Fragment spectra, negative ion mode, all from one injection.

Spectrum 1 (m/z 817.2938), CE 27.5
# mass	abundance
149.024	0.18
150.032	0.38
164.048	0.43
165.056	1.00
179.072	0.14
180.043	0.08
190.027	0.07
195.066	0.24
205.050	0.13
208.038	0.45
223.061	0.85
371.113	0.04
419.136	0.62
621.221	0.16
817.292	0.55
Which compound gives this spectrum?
Unknown.

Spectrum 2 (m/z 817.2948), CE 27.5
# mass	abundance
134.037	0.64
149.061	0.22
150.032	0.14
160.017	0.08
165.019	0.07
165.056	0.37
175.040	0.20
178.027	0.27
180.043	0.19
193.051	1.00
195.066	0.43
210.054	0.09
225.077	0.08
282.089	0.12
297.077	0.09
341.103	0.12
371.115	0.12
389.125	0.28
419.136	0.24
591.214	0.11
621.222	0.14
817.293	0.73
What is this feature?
Unassigned.

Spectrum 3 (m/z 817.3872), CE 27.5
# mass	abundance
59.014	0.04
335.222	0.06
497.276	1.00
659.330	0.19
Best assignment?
Unknown.

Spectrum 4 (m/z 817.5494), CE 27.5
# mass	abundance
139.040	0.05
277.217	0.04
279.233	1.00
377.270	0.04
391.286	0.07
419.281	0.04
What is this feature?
Not annotated.

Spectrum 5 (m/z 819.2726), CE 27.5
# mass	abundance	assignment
59.014	0.20	C2H3O2-
71.014	0.18	C3H3O2-
72.993	0.43	C2HO3-
85.029	0.08	C4H5O2-
89.024	0.24	C3H5O3-
99.009	0.08	C4H3O3-
101.024	0.14	C4H5O3-
113.024	0.24	C5H5O3-
119.035	0.07	C4H7O4-
134.037	0.10	C8H6O2-•
135.045	0.24	C8H7O2-
149.060	0.07	C9H9O2-
150.032	0.08	C8H6O3-•
153.056	0.09	C8H9O3-
165.056	0.19	C9H9O3-
175.040	0.09	C10H7O3-
193.051	0.16	C10H9O4-
315.108	0.11	C14H19O8-
429.141	0.53	C19H25O11-
447.150	0.10	C19H27O12-
623.196	0.27	C29H35O15- loss of C10H12O4
819.273	1.00	C39H47O19- (precursor)
Which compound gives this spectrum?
Ion C39H47O19-, likely [M-H]- of C39H48O19; structure open. Estimated probability 0.99.

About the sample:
Study organism: Coptis chinensis
Instrument: Q Exactive
Title: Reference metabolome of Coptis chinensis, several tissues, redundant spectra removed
